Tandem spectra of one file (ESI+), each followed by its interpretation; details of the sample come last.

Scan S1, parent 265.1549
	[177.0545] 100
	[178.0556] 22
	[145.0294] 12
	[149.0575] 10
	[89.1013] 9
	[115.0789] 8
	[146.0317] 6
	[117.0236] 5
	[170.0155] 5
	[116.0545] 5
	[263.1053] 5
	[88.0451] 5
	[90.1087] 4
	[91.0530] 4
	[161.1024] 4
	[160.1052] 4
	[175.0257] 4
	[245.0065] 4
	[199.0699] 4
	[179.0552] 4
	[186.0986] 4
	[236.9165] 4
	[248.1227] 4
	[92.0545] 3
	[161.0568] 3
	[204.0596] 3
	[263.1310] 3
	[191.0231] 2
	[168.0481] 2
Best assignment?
Ion C14H21N2O3+, likely [M+H]+ of C14H20N2O3; structure open. Elutes at 1.4 min.
Peak formulas, by exact mass: 91.0530: C7H7+; 145.0294: C9H5O2+; 177.0545: C10H9O3+ (loss of C4H12N2)
Chance of each structure for C14H20N2O3 [M+H]+: Feruloylputrescine, COc1cc(C=CC(=O)NCCCCN)ccc1O 0.21; COc1ccc(C=CC(=O)NCCCCN)cc1O 0.03; other 0.76

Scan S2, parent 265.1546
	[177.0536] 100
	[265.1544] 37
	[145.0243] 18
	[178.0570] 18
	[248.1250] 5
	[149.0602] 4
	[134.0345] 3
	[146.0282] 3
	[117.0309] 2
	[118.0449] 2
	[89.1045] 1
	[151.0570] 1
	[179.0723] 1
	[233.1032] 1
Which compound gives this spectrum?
Neutral formula C14H20N2O3 ([M+H]+); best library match Feruloylputrescine, SMILES C(CCCN)NC(=O)C=Cc1ccc(O)c(OC)c1. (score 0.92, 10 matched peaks). Elutes at 1.5 min.
Peak formulas, by exact mass: 149.0602: C9H9O2+ (*C=Cc1ccc(O)c(OC)c1); 177.0536: C10H9O3+ feruloyl acylium; 248.1250: C14H18NO3+ (loss of NH3); 265.1544: precursor

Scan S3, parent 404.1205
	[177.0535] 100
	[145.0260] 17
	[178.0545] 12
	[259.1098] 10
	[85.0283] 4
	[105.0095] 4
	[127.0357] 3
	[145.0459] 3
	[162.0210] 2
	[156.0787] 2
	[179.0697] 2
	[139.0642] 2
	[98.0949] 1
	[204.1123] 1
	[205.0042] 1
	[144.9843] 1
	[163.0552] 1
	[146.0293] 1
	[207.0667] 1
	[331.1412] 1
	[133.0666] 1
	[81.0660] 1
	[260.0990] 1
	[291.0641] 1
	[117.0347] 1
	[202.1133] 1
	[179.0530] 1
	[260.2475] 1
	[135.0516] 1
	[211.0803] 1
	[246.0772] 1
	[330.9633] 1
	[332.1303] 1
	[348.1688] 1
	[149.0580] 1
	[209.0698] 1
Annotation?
The ion is C16H22NO11+. This ion alone may not settle the call. Elutes at 1.5 min.
Peak formulas, by exact mass: 85.0283: C4H5O2+; 177.0535: C10H9O3+

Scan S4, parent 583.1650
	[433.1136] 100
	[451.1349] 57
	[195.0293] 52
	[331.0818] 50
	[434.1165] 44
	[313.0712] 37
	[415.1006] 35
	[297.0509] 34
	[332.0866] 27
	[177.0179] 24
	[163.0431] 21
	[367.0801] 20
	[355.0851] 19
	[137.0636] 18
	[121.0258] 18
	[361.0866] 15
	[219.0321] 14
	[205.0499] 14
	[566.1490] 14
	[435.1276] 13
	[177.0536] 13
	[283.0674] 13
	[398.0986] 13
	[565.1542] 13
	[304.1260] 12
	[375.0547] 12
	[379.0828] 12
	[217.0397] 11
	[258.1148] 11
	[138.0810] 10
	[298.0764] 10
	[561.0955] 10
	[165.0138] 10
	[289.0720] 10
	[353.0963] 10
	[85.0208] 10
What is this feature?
Ion C26H31O15+, likely [M+H]+ of C26H30O15; structure open. Elutes at 1.7 min.
Peak formulas, by exact mass: 177.0179: C9H5O4+; 177.0536: C10H9O3+; 195.0293: C9H7O5+; 205.0499: C11H9O4+; 219.0321: C4H11O10+; 283.0674: C9H15O10+; 289.0720: C15H13O6+; 313.0712: C17H13O6+; 331.0818: C17H15O7+; 355.0851: C12H19O12+; 375.0547: C14H15O12+; 379.0828: C14H19O12+; 415.1006: C21H19O9+; 435.1276: C21H23O10+; 451.1349: C25H23O8+; 565.1542: C26H29O14+ (loss of H2O)

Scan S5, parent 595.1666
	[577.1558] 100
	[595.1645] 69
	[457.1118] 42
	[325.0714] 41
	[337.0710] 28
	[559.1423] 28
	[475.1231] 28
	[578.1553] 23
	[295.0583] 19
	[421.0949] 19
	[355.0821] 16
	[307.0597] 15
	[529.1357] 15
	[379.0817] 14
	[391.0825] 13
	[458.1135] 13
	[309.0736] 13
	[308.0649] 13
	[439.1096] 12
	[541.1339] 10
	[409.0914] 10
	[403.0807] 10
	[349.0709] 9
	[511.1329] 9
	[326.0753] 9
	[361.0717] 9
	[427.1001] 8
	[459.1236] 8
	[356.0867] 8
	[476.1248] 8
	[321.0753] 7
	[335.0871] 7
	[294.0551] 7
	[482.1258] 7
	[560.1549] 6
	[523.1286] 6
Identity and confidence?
Level 2: Vicenin 2 | C27H30O15 | [M+H]+ | O=c1cc(-c2ccc(O)cc2)oc2c(C3OC(CO)C(O)C(O)C3O)c(O)c(C3OC(CO)C(O)C(O)C3O)c(O)c12. Elutes at 1.7 min.
Peak formulas, by exact mass: 295.0583: C17H11O5+; 307.0597: C18H11O5+; 309.0736: C18H13O5+; 321.0753: C19H13O5+; 325.0714: C18H13O6+; 335.0871: C20H15O5+; 337.0710: C19H13O6+; 355.0821: C19H15O7+; 361.0717: C14H17O11+; 391.0825: C15H19O12+; 421.0949: C16H21O13+; 427.1001: C22H19O9+; 439.1096: C16H23O14+; 457.1118: C23H21O10+; 475.1231: C23H23O11+; 529.1357: C26H25O12+ (loss of CH6O3); 541.1339: C27H25O12+ (loss of 3 H2O); 559.1423: C27H27O13+ (loss of 2 H2O); 577.1558: C27H29O14+ (loss of H2O); 595.1645: precursor

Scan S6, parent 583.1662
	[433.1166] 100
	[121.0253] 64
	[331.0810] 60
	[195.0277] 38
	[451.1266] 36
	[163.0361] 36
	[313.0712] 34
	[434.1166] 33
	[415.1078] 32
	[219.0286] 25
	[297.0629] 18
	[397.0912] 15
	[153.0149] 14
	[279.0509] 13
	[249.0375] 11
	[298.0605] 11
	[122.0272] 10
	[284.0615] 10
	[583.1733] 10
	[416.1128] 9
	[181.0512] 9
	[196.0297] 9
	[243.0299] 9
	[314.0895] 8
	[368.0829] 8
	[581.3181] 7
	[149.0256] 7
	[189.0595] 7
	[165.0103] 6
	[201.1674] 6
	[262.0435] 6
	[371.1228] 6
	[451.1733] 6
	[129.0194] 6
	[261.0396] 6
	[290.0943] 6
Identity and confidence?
The ion is C26H31O15+. Elutes at 1.7 min.
Peak formulas, by exact mass: 195.0277: C9H7O5+; 219.0286: C11H7O5+; 243.0299: C13H7O5+; 249.0375: C12H9O6+; 261.0396: C13H9O6+; 279.0509: C13H11O7+; 313.0712: C17H13O6+; 331.0810: C17H15O7+; 371.1228: C24H19O4+; 415.1078: C14H23O14+; 433.1166: C14H25O15+

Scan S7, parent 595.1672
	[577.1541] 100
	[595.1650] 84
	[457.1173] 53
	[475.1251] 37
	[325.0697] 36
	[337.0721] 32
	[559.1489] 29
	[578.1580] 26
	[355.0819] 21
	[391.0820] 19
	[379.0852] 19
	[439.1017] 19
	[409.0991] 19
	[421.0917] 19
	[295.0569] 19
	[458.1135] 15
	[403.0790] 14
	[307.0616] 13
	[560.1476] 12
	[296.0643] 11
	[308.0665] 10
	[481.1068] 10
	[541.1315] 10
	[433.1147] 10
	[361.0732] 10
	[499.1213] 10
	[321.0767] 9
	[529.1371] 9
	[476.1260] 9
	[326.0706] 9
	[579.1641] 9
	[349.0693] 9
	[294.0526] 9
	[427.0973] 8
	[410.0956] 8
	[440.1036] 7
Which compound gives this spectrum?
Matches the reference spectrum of Vicenin 2. Formula C27H30O15, ion [M+H]+, structure O=c1cc(-c2ccc(O)cc2)oc2c(C3OC(CO)C(O)C(O)C3O)c(O)c(C3OC(CO)C(O)C(O)C3O)c(O)c12. Elutes at 1.8 min.
Peak formulas, by exact mass: 295.0569: C17H11O5+; 307.0616: C18H11O5+; 321.0767: C19H13O5+; 325.0697: C18H13O6+; 355.0819: C19H15O7+; 361.0732: C14H17O11+; 379.0852: C14H19O12+; 391.0820: C15H19O12+; 427.0973: C22H19O9+; 457.1173: C16H25O15+; 475.1251: C23H23O11+; 499.1213: C25H23O11+ (loss of C2H8O4); 529.1371: C26H25O12+ (loss of CH6O3); 541.1315: C27H25O12+ (loss of 3 H2O); 577.1541: C27H29O14+ (loss of H2O); 595.1650: precursor

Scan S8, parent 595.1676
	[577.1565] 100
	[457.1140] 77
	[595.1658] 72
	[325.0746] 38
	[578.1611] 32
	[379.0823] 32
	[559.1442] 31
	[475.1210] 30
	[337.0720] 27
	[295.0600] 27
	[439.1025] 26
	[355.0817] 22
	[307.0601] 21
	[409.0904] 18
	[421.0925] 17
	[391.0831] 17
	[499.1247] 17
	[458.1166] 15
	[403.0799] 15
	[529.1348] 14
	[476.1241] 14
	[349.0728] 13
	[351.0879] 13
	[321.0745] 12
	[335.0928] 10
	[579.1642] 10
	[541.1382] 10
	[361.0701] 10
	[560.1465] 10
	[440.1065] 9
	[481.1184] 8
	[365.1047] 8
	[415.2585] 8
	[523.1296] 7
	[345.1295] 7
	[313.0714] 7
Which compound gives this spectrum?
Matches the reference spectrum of Vicenin 2. Formula C27H30O15, ion [M+H]+, structure O=c1cc(-c2ccc(O)cc2)oc2c(C3OC(CO)C(O)C(O)C3O)c(O)c(C3OC(CO)C(O)C(O)C3O)c(O)c12. Elutes at 1.8 min.
Peak formulas, by exact mass: 295.0600: C17H11O5+; 307.0601: C18H11O5+; 321.0745: C19H13O5+; 325.0746: C11H17O11+; 349.0728: C13H17O11+; 355.0817: C19H15O7+; 365.1047: C14H21O11+; 379.0823: C14H19O12+; 391.0831: C15H19O12+; 421.0925: C16H21O13+; 439.1025: C16H23O14+; 475.1210: C23H23O11+; 481.1184: C18H25O15+; 499.1247: C25H23O11+ (loss of C2H8O4); 529.1348: C26H25O12+ (loss of CH6O3); 559.1442: C27H27O13+ (loss of 2 H2O); 577.1565: C27H29O14+ (loss of H2O); 595.1658: precursor

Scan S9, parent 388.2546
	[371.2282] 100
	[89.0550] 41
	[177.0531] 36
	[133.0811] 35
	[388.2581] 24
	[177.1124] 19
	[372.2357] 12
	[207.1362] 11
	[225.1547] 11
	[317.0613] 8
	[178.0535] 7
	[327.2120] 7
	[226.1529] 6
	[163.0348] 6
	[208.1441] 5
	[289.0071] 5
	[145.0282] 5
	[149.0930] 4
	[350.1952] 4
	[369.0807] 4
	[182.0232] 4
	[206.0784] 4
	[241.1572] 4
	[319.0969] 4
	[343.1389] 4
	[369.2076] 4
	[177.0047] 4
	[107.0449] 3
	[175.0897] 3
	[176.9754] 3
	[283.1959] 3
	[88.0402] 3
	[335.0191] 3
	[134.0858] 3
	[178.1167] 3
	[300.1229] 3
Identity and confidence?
The ion is C16H38NO9+. This ion alone may not settle the call. Elutes at 1.8 min.
Peak formulas, by exact mass: 145.0282: C9H5O2+; 177.0531: C10H9O3+; 177.1124: C8H17O4+; 207.1362: C13H19O2+; 371.2282: C16H35O9+ (loss of NH3)

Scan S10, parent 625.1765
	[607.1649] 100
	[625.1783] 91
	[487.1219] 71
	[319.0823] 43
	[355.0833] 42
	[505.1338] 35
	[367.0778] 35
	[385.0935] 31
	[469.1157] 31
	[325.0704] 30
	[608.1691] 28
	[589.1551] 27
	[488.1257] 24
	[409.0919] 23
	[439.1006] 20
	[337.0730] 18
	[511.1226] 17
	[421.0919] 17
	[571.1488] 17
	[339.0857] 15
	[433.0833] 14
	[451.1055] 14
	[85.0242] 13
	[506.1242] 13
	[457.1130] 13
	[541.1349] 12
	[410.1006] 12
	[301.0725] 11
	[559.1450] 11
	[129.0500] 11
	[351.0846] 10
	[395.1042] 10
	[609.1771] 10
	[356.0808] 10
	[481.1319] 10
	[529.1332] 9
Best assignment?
The ion is C28H33O16+. Elutes at 1.9 min.
Peak formulas, by exact mass: 319.0823: C16H15O7+; 325.0704: C18H13O6+; 337.0730: C12H17O11+; 339.0857: C19H15O6+; 351.0846: C20H15O6+; 367.0778: C20H15O7+; 395.1042: C11H23O15+; 433.0833: C13H21O16+; 451.1055: C17H23O14+; 469.1157: C17H25O15+; 481.1319: C22H25O12+; 487.1219: C24H23O11+; 505.1338: C24H25O12+; 529.1332: C26H25O12+ (loss of C2H8O4); 541.1349: C27H25O12+ (loss of CH8O4); 559.1450: C27H27O13+ (loss of CH6O3); 589.1551: C28H29O14+ (loss of 2 H2O); 607.1649: C28H31O15+ (loss of H2O); 625.1783: precursor

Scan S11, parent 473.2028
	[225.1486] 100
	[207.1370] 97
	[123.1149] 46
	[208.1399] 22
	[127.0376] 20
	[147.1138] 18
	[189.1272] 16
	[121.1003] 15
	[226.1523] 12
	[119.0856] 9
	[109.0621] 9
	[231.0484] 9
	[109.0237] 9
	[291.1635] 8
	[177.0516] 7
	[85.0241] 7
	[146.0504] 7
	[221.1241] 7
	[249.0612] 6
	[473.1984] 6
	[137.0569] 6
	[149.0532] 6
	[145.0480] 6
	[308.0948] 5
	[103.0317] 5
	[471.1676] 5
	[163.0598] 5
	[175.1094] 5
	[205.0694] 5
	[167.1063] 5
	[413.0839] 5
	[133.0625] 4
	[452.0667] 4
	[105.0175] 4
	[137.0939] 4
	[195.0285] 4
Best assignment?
Ion C22H33O11+, likely [M+H]+ of C22H32O11; structure open. Elutes at 2.2 min.
Peak formulas, by exact mass: 105.0175: C3H5O4+; 119.0856: C9H11+; 121.1003: C9H13+; 123.1149: C9H15+; 127.0376: C6H7O3+; 145.0480: C6H9O4+; 163.0598: C6H11O5+; 167.1063: C10H15O2+; 175.1094: C12H15O+; 189.1272: C13H17O+; 195.0285: C9H7O5+; 205.0694: C8H13O6+; 207.1370: C13H19O2+; 225.1486: C13H21O3+; 231.0484: C9H11O7+; 249.0612: C9H13O8+; 473.1984: precursor

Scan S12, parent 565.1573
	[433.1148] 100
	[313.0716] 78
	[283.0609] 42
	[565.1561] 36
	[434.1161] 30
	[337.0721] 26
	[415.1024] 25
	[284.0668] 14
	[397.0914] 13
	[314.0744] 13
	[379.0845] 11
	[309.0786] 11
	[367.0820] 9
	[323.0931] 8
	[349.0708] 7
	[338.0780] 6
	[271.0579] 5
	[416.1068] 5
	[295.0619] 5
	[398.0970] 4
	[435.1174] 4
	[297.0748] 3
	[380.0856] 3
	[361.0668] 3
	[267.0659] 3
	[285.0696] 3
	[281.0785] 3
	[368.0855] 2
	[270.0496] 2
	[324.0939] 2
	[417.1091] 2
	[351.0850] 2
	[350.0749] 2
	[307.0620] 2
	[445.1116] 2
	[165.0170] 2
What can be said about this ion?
The ion is C26H29O14+. Elutes at 2.2 min.
Peak formulas, by exact mass: 271.0579: C15H11O5+; 283.0609: C16H11O5+; 295.0619: C17H11O5+; 309.0786: C11H17O10+; 313.0716: C17H13O6+; 367.0820: C20H15O7+; 379.0845: C14H19O12+; 397.0914: C21H17O8+; 415.1024: C21H19O9+; 433.1148: C21H21O10+; 565.1561: precursor

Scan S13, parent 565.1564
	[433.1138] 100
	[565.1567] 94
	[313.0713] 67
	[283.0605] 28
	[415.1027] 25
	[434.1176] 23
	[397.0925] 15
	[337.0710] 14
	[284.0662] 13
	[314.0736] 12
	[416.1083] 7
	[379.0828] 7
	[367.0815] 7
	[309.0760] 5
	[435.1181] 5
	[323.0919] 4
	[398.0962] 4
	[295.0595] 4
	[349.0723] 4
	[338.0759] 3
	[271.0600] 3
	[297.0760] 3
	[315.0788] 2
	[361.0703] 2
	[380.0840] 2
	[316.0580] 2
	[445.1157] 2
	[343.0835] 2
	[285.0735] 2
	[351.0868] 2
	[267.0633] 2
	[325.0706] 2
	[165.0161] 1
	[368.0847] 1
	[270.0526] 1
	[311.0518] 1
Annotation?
The ion is C26H29O14+. Likely class: Flavonoids. Elutes at 2.2 min.
Peak formulas, by exact mass: 283.0605: C16H11O5+; 309.0760: C18H13O5+; 313.0713: C17H13O6+; 323.0919: C19H15O5+; 337.0710: C19H13O6+; 367.0815: C20H15O7+; 379.0828: C14H19O12+; 433.1138: C21H21O10+; 565.1567: precursor

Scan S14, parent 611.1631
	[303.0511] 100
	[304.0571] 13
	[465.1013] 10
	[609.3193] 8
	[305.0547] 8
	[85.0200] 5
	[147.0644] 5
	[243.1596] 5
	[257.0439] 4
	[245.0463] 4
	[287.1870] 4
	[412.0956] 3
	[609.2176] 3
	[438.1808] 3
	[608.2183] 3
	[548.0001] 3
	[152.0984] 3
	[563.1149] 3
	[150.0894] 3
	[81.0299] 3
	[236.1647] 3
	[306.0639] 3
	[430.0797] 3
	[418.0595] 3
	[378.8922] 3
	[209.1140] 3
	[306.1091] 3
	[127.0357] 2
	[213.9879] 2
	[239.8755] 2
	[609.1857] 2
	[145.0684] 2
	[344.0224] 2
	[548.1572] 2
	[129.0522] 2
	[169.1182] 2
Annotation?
Formula C27H30O16, ion [M+H]+. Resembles RUTIN (CC1OC(OCC2OC(Oc3c(-c4ccc(O)c(O)c4)oc4cc(O)cc(O)c4c3=O)C(O)C(O)C2O)C(O)C(O)C1O) but not peak for peak; possibly an isomer. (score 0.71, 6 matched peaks). Elutes at 2.3 min.
Peak formulas, by exact mass: 147.0644: C6H11O4+; 303.0511: C15H11O7+; 465.1013: C21H21O12+

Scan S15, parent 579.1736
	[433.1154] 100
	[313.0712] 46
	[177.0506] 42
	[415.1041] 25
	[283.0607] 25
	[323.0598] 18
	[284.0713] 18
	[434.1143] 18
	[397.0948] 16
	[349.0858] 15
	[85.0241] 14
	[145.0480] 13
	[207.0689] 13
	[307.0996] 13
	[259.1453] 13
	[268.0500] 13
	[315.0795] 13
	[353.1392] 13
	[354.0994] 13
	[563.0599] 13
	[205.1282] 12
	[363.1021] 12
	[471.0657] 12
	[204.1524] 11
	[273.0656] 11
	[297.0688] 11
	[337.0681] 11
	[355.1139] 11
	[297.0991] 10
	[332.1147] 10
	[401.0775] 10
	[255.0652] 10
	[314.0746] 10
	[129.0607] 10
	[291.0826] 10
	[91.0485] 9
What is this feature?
The ion is C27H31O14+. Elutes at 2.3 min.
Peak formulas, by exact mass: 145.0480: C6H9O4+; 255.0652: C15H11O4+; 259.1453: C20H19+; 283.0607: C16H11O5+; 291.0826: C15H15O6+; 307.0996: C12H19O9+; 313.0712: C17H13O6+; 323.0598: C11H15O11+; 337.0681: C19H13O6+; 353.1392: C21H21O5+; 355.1139: C20H19O6+; 397.0948: C14H21O13+; 433.1154: C21H21O10+
Chance of each structure for C27H30O14 [M+H]+: Vitexin-2''-O-rhamnoside, CC1OC(OC2C(c3c(O)cc(O)c4c(=O)cc(-c5ccc(O)cc5)oc34)OC(CO)C(O)C2O)C(O)C(O)C1O 0.26; other 0.74

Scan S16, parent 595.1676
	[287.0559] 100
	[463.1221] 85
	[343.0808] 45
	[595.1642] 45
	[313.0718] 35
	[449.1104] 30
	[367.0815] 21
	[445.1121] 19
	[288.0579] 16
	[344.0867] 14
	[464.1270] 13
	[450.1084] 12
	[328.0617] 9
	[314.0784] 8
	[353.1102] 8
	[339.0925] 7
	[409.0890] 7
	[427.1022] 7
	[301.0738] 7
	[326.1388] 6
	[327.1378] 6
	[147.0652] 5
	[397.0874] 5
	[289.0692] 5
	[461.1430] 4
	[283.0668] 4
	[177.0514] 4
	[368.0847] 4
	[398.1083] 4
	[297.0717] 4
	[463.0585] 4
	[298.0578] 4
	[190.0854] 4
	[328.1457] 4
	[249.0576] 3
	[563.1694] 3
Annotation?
The ion is C27H31O15+. Elutes at 2.4 min.
Peak formulas, by exact mass: 147.0652: C6H11O4+; 283.0668: C9H15O10+; 287.0559: C15H11O6+; 289.0692: C15H13O6+; 297.0717: C17H13O5+; 301.0738: C9H17O11+; 313.0718: C17H13O6+; 327.1378: C23H19O2+; 339.0925: C12H19O11+; 343.0808: C18H15O7+; 367.0815: C20H15O7+; 397.0874: C21H17O8+; 427.1022: C22H19O9+; 445.1121: C22H21O10+; 449.1104: C21H21O11+; 461.1430: C23H25O10+; 463.1221: C22H23O11+; 595.1642: precursor

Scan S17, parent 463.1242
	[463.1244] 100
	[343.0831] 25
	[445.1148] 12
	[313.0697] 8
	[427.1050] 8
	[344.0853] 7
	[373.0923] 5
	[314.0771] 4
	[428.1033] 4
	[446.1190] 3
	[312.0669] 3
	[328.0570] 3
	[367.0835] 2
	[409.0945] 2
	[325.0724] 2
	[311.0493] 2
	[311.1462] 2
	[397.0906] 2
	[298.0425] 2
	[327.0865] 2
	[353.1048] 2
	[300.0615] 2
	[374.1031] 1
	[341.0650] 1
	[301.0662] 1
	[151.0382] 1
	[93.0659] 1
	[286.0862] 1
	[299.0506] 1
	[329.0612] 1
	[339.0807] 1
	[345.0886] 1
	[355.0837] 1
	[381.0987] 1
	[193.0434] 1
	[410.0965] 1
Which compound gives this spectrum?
[M+H]+ of C22H22O11. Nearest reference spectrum Scoparin, COc1cc(-c2cc(=O)c3c(O)cc(O)c(C4OC(CO)C(O)C(O)C4O)c3o2)ccc1O; the fit is partial, so an isomer is as likely. The isomer Isoscoparin (COc1cc(-c2cc(=O)c3c(O)c(C4OC(CO)C(O)C(O)C4O)c(O)cc3o2)ccc1O) fits about as well. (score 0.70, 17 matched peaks). Elutes at 2.5 min.
Peak formulas, by exact mass: 313.0697: C17H13O6+; 343.0831: C18H15O7+; 373.0923: C19H17O8+ (loss of C3H6O3); 381.0987: C21H17O7+ (loss of CH6O4); 397.0906: C21H17O8+ (loss of CH6O3); 445.1148: C22H21O10+ (loss of H2O); 463.1244: precursor

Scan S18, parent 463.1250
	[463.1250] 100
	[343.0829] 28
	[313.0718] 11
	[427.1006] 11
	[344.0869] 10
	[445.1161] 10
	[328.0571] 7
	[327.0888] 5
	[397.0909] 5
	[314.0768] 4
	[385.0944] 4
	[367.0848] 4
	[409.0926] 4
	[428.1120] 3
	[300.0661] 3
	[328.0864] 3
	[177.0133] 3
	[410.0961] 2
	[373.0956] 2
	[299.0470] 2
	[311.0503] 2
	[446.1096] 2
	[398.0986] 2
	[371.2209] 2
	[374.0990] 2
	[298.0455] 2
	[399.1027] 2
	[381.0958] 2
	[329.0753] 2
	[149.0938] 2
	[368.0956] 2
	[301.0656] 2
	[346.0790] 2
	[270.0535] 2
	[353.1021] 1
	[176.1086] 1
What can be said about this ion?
The ion is C22H23O11+. Elutes at 2.5 min.
Peak formulas, by exact mass: 313.0718: C17H13O6+; 343.0829: C18H15O7+; 353.1021: C20H17O6+; 381.0958: C21H17O7+ (loss of CH6O4); 397.0909: C21H17O8+ (loss of CH6O3); 399.1027: C21H19O8+ (loss of CH2O2 + H2O); 409.0926: C22H17O8+ (loss of 3 H2O); 427.1006: C22H19O9+ (loss of 2 H2O); 463.1250: precursor

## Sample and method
Organism or sample type: Citrus sinensis
Mass spectrometer: maXis 4G
Material: leaf
Extract: ethanol (100%)
Title: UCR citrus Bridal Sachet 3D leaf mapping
Tags: citrus, orange, HLB, greening, leaf
Accession: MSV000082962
